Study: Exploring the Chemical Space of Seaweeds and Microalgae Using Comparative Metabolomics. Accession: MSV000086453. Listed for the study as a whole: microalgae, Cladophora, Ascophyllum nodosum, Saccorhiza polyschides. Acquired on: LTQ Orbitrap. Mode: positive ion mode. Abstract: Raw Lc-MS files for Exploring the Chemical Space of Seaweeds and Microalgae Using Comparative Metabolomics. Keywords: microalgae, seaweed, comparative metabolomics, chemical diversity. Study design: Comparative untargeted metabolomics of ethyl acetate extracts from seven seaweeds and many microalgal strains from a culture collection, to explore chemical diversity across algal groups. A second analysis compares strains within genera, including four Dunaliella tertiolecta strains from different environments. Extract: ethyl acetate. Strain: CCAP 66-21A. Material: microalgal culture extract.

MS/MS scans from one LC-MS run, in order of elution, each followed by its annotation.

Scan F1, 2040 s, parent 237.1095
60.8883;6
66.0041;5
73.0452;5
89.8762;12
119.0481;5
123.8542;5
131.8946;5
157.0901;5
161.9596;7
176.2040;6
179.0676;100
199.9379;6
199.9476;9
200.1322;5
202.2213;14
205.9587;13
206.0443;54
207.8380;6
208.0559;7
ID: No confident match or formula.

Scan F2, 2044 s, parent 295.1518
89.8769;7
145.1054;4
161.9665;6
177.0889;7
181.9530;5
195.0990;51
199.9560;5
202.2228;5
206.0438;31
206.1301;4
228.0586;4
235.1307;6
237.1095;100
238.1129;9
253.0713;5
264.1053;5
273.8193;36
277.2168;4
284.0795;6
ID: No confident match or formula.

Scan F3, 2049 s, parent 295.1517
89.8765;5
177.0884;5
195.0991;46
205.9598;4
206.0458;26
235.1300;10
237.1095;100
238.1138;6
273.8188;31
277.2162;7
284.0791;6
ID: No annotation.

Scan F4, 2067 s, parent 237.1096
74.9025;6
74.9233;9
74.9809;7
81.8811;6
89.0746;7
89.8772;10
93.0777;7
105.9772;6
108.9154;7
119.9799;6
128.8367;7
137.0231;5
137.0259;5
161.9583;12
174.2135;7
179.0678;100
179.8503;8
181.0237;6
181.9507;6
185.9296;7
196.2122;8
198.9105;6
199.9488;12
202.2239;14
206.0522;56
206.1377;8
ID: Unassigned.

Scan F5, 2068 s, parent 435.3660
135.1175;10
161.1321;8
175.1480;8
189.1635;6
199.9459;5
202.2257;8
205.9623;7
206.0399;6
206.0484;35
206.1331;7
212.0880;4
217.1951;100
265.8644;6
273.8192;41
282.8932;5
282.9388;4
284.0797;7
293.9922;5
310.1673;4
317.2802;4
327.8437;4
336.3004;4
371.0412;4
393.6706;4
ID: Not annotated.

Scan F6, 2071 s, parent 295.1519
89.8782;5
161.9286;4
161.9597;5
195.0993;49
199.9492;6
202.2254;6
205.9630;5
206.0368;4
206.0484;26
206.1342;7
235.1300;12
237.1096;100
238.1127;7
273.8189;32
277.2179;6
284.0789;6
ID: No annotation.

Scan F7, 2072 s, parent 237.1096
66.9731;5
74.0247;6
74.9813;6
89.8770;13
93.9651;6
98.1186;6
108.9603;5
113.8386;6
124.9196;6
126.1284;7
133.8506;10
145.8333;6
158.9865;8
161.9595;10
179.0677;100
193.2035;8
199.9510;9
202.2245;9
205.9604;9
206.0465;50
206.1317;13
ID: No annotation.

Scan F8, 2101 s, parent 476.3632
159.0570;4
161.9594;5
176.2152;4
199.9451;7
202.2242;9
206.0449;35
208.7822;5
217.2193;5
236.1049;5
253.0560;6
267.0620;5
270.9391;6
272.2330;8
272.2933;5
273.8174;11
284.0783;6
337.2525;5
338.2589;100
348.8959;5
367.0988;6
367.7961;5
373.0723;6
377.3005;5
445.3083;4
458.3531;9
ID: No confident match or formula.

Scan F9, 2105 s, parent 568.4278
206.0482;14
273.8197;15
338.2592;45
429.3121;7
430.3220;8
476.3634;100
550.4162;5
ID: Not annotated.

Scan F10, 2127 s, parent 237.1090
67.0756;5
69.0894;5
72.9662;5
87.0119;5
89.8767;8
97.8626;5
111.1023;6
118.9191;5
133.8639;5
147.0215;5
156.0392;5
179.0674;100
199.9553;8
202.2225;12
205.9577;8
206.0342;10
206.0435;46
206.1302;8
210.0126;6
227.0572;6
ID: Not annotated.

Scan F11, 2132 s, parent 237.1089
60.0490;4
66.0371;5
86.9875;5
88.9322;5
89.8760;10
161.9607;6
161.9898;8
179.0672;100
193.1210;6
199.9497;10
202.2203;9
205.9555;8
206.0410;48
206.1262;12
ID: Not annotated.

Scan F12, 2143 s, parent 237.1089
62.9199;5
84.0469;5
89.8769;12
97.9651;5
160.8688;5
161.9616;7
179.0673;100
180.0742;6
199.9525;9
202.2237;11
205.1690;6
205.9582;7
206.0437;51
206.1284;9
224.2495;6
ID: No annotation.

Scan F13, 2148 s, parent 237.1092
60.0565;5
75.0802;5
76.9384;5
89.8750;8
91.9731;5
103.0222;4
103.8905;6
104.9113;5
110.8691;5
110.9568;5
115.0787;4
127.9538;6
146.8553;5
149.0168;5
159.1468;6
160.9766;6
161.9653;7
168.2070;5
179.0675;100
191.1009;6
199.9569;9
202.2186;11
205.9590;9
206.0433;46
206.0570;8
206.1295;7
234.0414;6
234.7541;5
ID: No confident match or formula.

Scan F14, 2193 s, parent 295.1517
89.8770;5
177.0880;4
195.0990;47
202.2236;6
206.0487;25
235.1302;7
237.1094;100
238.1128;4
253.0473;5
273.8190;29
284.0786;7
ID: Unassigned.

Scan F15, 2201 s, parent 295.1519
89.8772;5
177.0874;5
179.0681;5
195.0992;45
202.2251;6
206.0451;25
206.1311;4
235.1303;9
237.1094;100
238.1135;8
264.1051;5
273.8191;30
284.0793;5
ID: Unknown.

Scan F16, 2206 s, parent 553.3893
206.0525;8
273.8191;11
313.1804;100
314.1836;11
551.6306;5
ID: Not annotated.

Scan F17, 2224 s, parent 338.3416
149.1324;4 <C11H17+>
198.1856;4 <C12H24NO+>
206.0451;13
212.2010;5 <C13H26NO+>
226.2165;6 <C14H28NO+>
240.2319;6 <C15H30NO+ (C7H14 lost)>
254.2478;6 <C16H32NO+ (C6H12 lost)>
268.2632;4 <C17H34NO+ (C5H10 lost)>
273.8191;15
282.2795;5 <C18H36NO+ (C4H8 lost)>
303.3044;70 <C22H39+ (H2O + NH3 lost)>
321.3148;100 <C22H41O+ (NH3 lost)>
322.3183;4
ID: Ion formula C22H44NO+; adduct and structure open. Estimated probability 1.00.

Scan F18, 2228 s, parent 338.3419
163.1483;6 <C12H19+>
206.0468;13
212.2015;5 <C13H26NO+>
240.2316;6 <C15H30NO+ (C7H14 lost)>
254.2485;5 <C16H32NO+ (C6H12 lost)>
268.2634;5 <C17H34NO+ (C5H10 lost)>
282.2786;4 <C18H36NO+ (C4H8 lost)>
303.3044;66 <C22H39+ (H2O + NH3 lost)>
321.3148;100 <C22H41O+ (NH3 lost)>
322.3185;5
ID: Ion formula C22H44NO+; adduct and structure open. Estimated probability 1.00.
